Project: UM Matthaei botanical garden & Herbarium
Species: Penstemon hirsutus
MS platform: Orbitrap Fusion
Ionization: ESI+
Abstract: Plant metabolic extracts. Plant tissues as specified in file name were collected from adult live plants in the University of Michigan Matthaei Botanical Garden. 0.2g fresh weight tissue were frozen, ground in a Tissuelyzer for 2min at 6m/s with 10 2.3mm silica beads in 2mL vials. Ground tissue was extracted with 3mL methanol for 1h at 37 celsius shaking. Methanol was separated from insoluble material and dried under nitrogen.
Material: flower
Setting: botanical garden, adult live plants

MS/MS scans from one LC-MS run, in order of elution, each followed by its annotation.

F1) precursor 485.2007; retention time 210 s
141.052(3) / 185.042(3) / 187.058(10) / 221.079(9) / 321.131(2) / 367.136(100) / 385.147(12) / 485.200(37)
Fragments: 385.147 C16H26NaO9+, 367.136 C16H24NaO8+, 221.079 C10H14NaO4+, 187.058 C6H12NaO5+. Likely formula C21H34O11 ([M+Na]+, ion C21H34NaO11+). Class: Prenol lipids.

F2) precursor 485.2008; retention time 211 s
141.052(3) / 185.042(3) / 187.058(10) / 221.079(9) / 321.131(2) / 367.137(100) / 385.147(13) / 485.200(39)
Main product ions: 385.147 C16H26NaO9+, 367.137 C16H24NaO8+. Likely formula C21H34O11 ([M+Na]+, ion C21H34NaO11+).

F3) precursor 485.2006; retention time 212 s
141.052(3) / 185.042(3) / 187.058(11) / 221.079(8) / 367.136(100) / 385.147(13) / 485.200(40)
Assigned ions: 385.147 C16H26NaO9+, 367.136 C16H24NaO8+, 221.079 C10H14NaO4+, 187.058 C6H12NaO5+. Likely formula C21H34O11 ([M+Na]+, ion C21H34NaO11+). Class: Prenol lipids.

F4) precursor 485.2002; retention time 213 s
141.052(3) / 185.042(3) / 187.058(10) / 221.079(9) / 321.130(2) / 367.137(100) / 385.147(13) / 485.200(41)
Peaks explained: 385.147 C16H26NaO9+, 367.137 C16H24NaO8+, 187.058 C6H12NaO5+. Likely formula C21H34O11 ([M+Na]+, ion C21H34NaO11+). Class: Prenol lipids.

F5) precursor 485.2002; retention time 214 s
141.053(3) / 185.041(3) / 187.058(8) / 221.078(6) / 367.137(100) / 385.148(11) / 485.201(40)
Assigned ions: 385.148 C16H26NaO9+, 367.137 C16H24NaO8+, 221.078 C10H14NaO4+, 187.058 C6H12NaO5+. Likely formula C21H34O11 ([M+Na]+, ion C21H34NaO11+). Class: Prenol lipids.

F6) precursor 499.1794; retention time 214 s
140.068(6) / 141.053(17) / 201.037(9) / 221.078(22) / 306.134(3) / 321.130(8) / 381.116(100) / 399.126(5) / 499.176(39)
Fragment formulas: 381.116 C16H22NaO9+, 221.078 C10H14NaO4+. Likely formula C21H32O12 ([M+Na]+, ion C21H32NaO12+).

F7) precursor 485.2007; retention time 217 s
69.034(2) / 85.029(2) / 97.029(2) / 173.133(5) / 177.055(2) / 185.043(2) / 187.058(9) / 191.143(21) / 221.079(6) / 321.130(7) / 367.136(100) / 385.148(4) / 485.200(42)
Fragments: 367.136 C16H24NaO8+, 221.079 C10H14NaO4+, 191.143 C13H19O+, 187.058 C6H12NaO5+, 173.133 C13H17+. Likely formula C21H34O11 ([M+Na]+, ion C21H34NaO11+).

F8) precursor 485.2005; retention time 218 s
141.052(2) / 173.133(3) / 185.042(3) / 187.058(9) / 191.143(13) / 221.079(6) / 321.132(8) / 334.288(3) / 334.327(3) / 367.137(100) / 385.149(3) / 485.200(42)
Fragment formulas: 367.137 C16H24NaO8+, 321.132 C15H22NaO6+, 221.079 C10H14NaO4+, 191.143 C13H19O+, 187.058 C6H12NaO5+. Likely formula C21H34O11 ([M+Na]+, ion C21H34NaO11+).

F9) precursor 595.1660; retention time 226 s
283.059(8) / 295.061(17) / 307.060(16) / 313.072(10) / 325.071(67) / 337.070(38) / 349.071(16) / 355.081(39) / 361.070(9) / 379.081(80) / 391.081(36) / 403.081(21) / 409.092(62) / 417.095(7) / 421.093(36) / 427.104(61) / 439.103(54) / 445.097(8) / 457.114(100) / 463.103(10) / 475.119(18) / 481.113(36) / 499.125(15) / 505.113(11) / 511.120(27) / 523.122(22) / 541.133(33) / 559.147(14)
Main product ions: 457.114 C23H21O10+, 427.104 C22H19O9+, 325.071 C18H13O6+. [M+H]+ of Vicenin 2 (C27H30O15); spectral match. O=c1cc(-c2ccc(O)cc2)oc2c(C3OC(CO)C(O)C(O)C3O)c(O)c(C3OC(CO)C(O)C(O)C3O)c(O)c12

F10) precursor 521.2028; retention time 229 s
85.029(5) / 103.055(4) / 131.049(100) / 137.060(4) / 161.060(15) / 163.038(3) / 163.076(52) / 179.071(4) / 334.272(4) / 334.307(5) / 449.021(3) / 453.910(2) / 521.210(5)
Peaks explained: 163.076 C10H11O2+, 161.060 C10H9O2+, 131.049 C9H7O+. Composition C26H33O11+; not identified further.

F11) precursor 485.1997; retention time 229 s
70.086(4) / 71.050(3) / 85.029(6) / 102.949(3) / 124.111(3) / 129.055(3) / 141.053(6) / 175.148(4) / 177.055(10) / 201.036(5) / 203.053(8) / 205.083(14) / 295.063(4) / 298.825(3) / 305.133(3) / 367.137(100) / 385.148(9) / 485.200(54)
Fragments: 385.148 C16H26NaO9+, 367.137 C16H24NaO8+, 205.083 C10H14NaO3+, 203.053 C6H12NaO6+, 177.055 C10H9O3+, 85.029 C4H5O2+. Likely formula C21H34O11 ([M+Na]+, ion C21H34NaO11+). Class: Prenol lipids.

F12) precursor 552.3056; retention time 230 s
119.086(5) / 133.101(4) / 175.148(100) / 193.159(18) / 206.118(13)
Peaks explained: 206.118 C12H16NO2+, 193.159 C13H21O+, 175.148 C13H19+, 119.086 C9H11+. Likely formula C25H42O12 ([M+NH4]+, ion C25H46NO12+). Class: Prenol lipids.
Ranked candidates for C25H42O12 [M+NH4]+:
  CC1=C(C=CC(C)OC2OC(CO)C(O)C(O)C2O)C(C)(C)CC(OC2OC(CO)C(O)C(O)C2O)C1, p=0.23
  3-hydroxy-beta-ionol 3-[glucosyl-(1->6)-glucoside], CC1=C(C=CC(C)O)C(C)(C)CC(OC2OC(COC3OC(CO)C(O)C(O)C3O)C(O)C(O)C2O)C1, p=0.06
  none of these, p=0.71

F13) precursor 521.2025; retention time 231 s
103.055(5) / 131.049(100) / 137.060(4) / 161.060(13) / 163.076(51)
Fragments: 163.076 C10H11O2+, 161.060 C10H9O2+, 131.049 C9H7O+, 103.055 C8H7+. Composition C26H33O11+; not identified further.

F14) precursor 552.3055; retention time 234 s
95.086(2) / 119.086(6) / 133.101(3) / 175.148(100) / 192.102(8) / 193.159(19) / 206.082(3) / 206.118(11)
Fragments: 206.118 C12H16NO2+, 193.159 C13H21O+, 192.102 C11H14NO2+, 175.148 C13H19+. Likely formula C25H42O12 ([M+NH4]+, ion C25H46NO12+).
Ranked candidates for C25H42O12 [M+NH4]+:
  CC1=C(C=CC(C)OC2OC(CO)C(O)C(O)C2O)C(C)(C)CC(OC2OC(CO)C(O)C(O)C2O)C1, p=0.23
  3-hydroxy-beta-ionol 3-[glucosyl-(1->6)-glucoside], CC1=C(C=CC(C)O)C(C)(C)CC(OC2OC(COC3OC(CO)C(O)C(O)C3O)C(O)C(O)C2O)C1, p=0.06
  none of these, p=0.71

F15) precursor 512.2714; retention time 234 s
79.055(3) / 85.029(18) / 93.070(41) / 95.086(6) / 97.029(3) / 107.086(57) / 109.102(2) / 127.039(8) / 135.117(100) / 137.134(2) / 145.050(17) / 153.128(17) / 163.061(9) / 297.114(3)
Fragments: 135.117 C10H15+, 107.086 C8H11+, 93.070 C7H9+, 85.029 C4H5O2+. Likely formula C22H38O12 ([M+NH4]+, ion C22H42NO12+).

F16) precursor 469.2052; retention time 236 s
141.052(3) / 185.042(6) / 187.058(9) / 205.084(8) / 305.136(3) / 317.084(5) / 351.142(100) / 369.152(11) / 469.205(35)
Main product ions: 369.152 C16H26NaO8+, 351.142 C16H24NaO7+. Likely formula C21H34O10 ([M+Na]+, ion C21H34NaO10+).

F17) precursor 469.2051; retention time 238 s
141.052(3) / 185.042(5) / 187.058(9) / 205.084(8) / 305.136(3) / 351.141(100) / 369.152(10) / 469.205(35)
Peaks explained: 369.152 C16H26NaO8+, 351.141 C16H24NaO7+, 205.084 C10H14NaO3+, 187.058 C6H12NaO5+. Likely formula C21H34O10 ([M+Na]+, ion C21H34NaO10+).

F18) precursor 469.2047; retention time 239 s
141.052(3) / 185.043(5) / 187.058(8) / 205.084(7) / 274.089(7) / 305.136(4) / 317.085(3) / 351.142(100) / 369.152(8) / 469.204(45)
Fragments: 369.152 C16H26NaO8+, 351.142 C16H24NaO7+, 187.058 C6H12NaO5+. Likely formula C21H34O10 ([M+Na]+, ion C21H34NaO10+).

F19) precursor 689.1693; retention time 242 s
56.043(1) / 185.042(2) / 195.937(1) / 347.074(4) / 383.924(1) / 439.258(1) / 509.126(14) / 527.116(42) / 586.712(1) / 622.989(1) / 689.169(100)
Composition C30H34NaO17+; not identified further.
Ranked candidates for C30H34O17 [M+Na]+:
  O=C(O)C=Cc1ccc(OC2OC(COC(=O)C=Cc3ccc(OC4OC(CO)C(O)C(O)C4O)c(O)c3)C(O)C(O)C2O)c(O)c1, p=0.14
  O=C(C=Cc1ccc(OC2OC(CO)C(O)C(O)C2O)c(O)c1)OCC1OC(OC(=O)C=Cc2ccc(O)c(O)c2)C(O)C(O)C1O, p=0.05
  none of these, p=0.81

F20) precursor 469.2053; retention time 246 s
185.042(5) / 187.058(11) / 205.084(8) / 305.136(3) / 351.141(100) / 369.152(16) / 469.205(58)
Likely formula C21H34O10 ([M+Na]+, ion C21H34NaO10+).

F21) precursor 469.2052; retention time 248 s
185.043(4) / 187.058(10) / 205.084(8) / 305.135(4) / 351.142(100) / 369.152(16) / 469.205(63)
Fragments: 369.152 C16H26NaO8+, 351.142 C16H24NaO7+, 187.058 C6H12NaO5+. Likely formula C21H34O10 ([M+Na]+, ion C21H34NaO10+).

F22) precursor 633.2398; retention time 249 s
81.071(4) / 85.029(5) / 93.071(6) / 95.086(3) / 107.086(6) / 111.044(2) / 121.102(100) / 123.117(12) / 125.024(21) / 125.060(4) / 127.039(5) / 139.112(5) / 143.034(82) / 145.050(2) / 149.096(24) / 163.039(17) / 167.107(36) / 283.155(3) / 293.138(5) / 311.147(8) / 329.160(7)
Fragment formulas: 167.107 C10H15O2+, 149.096 C10H13O+, 143.034 C6H7O4+, 121.102 C9H13+. Composition C28H41O16+; not identified further.
